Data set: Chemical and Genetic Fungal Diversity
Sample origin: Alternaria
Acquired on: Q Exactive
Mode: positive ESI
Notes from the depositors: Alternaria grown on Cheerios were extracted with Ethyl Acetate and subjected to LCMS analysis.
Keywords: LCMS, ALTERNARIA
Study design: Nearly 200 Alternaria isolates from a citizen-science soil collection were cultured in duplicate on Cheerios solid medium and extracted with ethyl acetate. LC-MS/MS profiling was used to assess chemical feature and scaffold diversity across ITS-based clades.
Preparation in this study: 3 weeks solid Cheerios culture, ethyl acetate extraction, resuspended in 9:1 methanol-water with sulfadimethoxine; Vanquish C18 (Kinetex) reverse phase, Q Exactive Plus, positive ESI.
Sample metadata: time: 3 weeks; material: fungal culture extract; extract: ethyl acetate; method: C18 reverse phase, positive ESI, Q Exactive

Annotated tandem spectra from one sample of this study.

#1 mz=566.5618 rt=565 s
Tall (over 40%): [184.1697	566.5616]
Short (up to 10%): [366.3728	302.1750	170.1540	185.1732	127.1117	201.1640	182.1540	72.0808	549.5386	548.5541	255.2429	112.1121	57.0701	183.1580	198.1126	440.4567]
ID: C35H72N3O2+; most likely C35H71N3O2 as [M+H]+. No structure assigned.
Candidates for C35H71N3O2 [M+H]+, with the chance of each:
CCCCCCCCCCCCCCCCCCCC(=O)NCCCCNCCCNC(=O)CCCCCCC (in silico) (14%)
none of these (86%)
Annotated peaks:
127.1117 C8H15O+
170.1540 C10H20NO+
184.1697 C11H22NO+
366.3728 C24H48NO+
566.5616 precursor

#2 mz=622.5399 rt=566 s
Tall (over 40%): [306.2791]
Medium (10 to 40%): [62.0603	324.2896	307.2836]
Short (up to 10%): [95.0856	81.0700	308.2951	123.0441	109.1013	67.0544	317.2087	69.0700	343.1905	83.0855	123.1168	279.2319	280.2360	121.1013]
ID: Composition C38H72NO5+; not identified further. Likely class: Fatty Acyls.
Annotated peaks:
62.0603 C2H8NO+
81.0700 C6H9+
95.0856 C7H11+
123.0441 C7H7O2+
306.2791 C20H36NO+
308.2951 C20H38NO+
324.2896 C20H38NO2+

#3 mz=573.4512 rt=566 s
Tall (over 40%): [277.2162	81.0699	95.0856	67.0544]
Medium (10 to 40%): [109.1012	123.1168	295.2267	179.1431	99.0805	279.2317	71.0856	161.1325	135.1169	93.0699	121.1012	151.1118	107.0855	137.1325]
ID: Tentative composition C36H61O5+.
Annotated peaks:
67.0544 C5H7+
71.0856 C5H11+
81.0699 C6H9+
93.0699 C7H9+
95.0856 C7H11+
99.0805 C6H11O+
107.0855 C8H11+
109.1012 C8H13+
123.1168 C9H15+
135.1169 C10H15+
137.1325 C10H17+
151.1118 C10H15O+
161.1325 C12H17+
179.1431 C12H19O+
277.2162 C18H29O2+
279.2317 C18H31O2+
295.2267 C18H31O3+

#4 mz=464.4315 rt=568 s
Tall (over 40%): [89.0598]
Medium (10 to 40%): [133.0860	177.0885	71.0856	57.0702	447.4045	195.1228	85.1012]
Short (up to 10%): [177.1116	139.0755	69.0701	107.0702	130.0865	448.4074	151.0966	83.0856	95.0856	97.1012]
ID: C26H58NO5+; most likely C26H54O5 as [M+NH4]+. No structure assigned.
Candidates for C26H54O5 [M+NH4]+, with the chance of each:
2-[2-[2-(2-octadecoxyethoxy)ethoxy]ethoxy]ethanol, CCCCCCCCCCCCCCCCCCOCCOCCOCCOCCO (46%)
none of these (54%)
Annotated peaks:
57.0702 C4H9+
69.0701 C5H9+
71.0856 C5H11+
83.0856 C6H11+
85.1012 C6H13+
95.0856 C7H11+
97.1012 C7H13+
107.0702 C4H11O3+
139.0755 C8H11O2+
151.0966 C6H15O4+
195.1228 C8H19O5+
447.4045 C26H55O5+ (loss of NH3)

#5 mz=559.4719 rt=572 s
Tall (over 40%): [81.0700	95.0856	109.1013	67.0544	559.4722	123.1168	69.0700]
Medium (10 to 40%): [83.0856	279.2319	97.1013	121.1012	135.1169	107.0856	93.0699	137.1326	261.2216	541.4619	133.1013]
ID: Tentative composition C36H63O4+.
Annotated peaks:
67.0544 C5H7+
69.0700 C5H9+
81.0700 C6H9+
83.0856 C6H11+
93.0699 C7H9+
95.0856 C7H11+
97.1013 C7H13+
107.0856 C8H11+
109.1013 C8H13+
123.1168 C9H15+
133.1013 C10H13+
135.1169 C10H15+
137.1326 C10H17+
261.2216 C18H29O+
279.2319 C18H31O2+
541.4619 C36H61O3+ (loss of H2O)
559.4722 precursor

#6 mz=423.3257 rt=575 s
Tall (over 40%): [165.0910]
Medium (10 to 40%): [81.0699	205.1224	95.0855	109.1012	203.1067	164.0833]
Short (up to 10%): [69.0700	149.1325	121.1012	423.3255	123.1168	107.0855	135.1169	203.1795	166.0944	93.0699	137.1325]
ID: Composition C29H43O2+; not identified further.
Candidates, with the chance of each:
Vatiquinone, CC(C)=CCCC(C)=CCCC(C)=CCCC(C)(O)CCC1=C(C)C(=O)C(C)=C(C)C1=O as [M+H-H2O]+ (30%)
CC(C)=CCCC(C)=CC=CC(C)=CCCC1(C)CCc2c(C)c(O)c(C)c(C)c2O1 as [M+H]+ (10%)
none of these (60%)
Annotated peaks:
69.0700 C5H9+
81.0699 C6H9+
93.0699 C7H9+
95.0855 C7H11+
107.0855 C8H11+
109.1012 C8H13+
123.1168 C9H15+
135.1169 C10H15+
137.1325 C10H17+
149.1325 C11H17+
164.0833 C10H12O2+•
165.0910 C10H13O2+
203.1067 C13H15O2+
203.1795 C15H23+
205.1224 C13H17O2+
423.3255 precursor

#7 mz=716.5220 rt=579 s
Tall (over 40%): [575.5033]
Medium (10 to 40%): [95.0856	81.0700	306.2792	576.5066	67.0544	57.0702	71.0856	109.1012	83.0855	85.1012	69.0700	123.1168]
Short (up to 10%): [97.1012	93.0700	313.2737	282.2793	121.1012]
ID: [M+H]+ of PE 34:2, C39H74NO8P (rule-based lipid annotation).
Annotated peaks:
57.0702 C4H9+
67.0544 C5H7+
69.0700 C5H9+
71.0856 C5H11+
81.0700 C6H9+
83.0855 C6H11+
85.1012 C6H13+
93.0700 C7H9+
95.0856 C7H11+
97.1012 C7H13+
109.1012 C8H13+
123.1168 C9H15+
282.2793 C18H36NO+
306.2792 C20H36NO+
313.2737 C19H37O3+
575.5033 C37H67O4+

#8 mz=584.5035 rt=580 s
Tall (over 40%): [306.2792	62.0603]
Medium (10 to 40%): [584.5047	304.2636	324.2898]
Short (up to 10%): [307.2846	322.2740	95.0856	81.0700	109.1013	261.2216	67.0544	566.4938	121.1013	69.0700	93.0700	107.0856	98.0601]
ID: C38H66NO3+; most likely C38H65NO3 as [M+H]+. No structure assigned.
Candidates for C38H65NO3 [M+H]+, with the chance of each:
CCC=CCC=CCC=CCCCCCCCC(=O)OCCNC(=O)CCCCCCCC=CCC=CCCCCC (in silico) (10%)
CCC=CCC=CCC=CCCCCCCCC(=O)N(CCO)C(=O)CCCCCCCC=CCC=CCCCCC (in silico) (5%)
none of these (85%)
Annotated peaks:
62.0603 C2H8NO+
67.0544 C5H7+
81.0700 C6H9+
95.0856 C7H11+
109.1013 C8H13+
261.2216 C18H29O+
304.2636 C20H34NO+
306.2792 C20H36NO+
322.2740 C20H36NO2+
324.2898 C20H38NO2+
566.4938 C38H64NO2+ (loss of H2O)
584.5047 precursor

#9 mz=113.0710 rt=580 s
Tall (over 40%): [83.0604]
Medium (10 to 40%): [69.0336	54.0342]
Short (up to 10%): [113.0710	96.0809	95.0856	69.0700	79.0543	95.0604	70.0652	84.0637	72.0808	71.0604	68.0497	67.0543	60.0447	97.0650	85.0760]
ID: C5H9N2O+; most likely C5H8N2O as [M+H]+. No structure assigned.
Candidates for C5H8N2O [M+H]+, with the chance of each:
2H-pyrimidin-1-ylmethanol, OCN1C=CC=NC1 (28%)
none of these (72%)
Annotated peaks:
54.0342 C3H4N+ (loss of C2H5NO)
69.0336 C4H5O+ (loss of CH4N2)
70.0652 C4H8N+ (loss of HNCO)
83.0604 C4H7N2+ (loss of CH2O)
95.0604 C5H7N2+ (loss of H2O)
113.0710 precursor

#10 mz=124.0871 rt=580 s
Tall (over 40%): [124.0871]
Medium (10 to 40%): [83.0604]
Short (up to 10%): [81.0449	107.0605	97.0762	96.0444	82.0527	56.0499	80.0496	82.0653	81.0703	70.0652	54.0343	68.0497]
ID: Composition C6H10N3+; not identified further.
Annotated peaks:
54.0343 C3H4N+ (loss of C3H6N2)
56.0499 C3H6N+ (loss of C3H4N2)
68.0497 C4H6N+ (loss of C2H4N2)
70.0652 C4H8N+ (loss of C2H2N2)
80.0496 C5H6N+ (loss of CH4N2)
81.0449 C4H5N2+ (loss of C2H5N)
82.0653 C5H8N+ (loss of CH2N2)
83.0604 C4H7N2+ (loss of C2H3N)
97.0762 C5H9N2+ (loss of HCN)
107.0605 C6H7N2+ (loss of NH3)
124.0871 precursor

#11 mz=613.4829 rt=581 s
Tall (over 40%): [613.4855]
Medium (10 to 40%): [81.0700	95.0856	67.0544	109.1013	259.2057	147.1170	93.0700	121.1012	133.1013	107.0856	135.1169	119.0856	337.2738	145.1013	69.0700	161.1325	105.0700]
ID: C39H65O5+; most likely C39H64O5 as [M+H]+. No structure assigned.
Annotated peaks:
67.0544 C5H7+
69.0700 C5H9+
81.0700 C6H9+
93.0700 C7H9+
95.0856 C7H11+
105.0700 C8H9+
107.0856 C8H11+
109.1013 C8H13+
119.0856 C9H11+
133.1013 C10H13+
135.1169 C10H15+
145.1013 C11H13+
147.1170 C11H15+
161.1325 C12H17+
259.2057 C18H27O+
337.2738 C21H37O3+
613.4855 precursor

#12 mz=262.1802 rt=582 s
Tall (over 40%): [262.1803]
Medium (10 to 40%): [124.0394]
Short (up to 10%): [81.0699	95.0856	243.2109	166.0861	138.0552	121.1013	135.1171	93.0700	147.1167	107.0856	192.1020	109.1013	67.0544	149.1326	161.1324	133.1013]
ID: Tentative composition C16H24NO2+.
Annotated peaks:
67.0544 C5H7+
81.0699 C6H9+
93.0700 C7H9+
95.0856 C7H11+
107.0856 C8H11+
109.1013 C8H13+
124.0394 C6H6NO2+
133.1013 C10H13+
135.1171 C10H15+
138.0552 C7H8NO2+
147.1167 C11H15+
149.1326 C11H17+
161.1324 C12H17+
166.0861 C9H12NO2+ (loss of C7H12)
192.1020 C11H14NO2+ (loss of C5H10)
262.1803 precursor
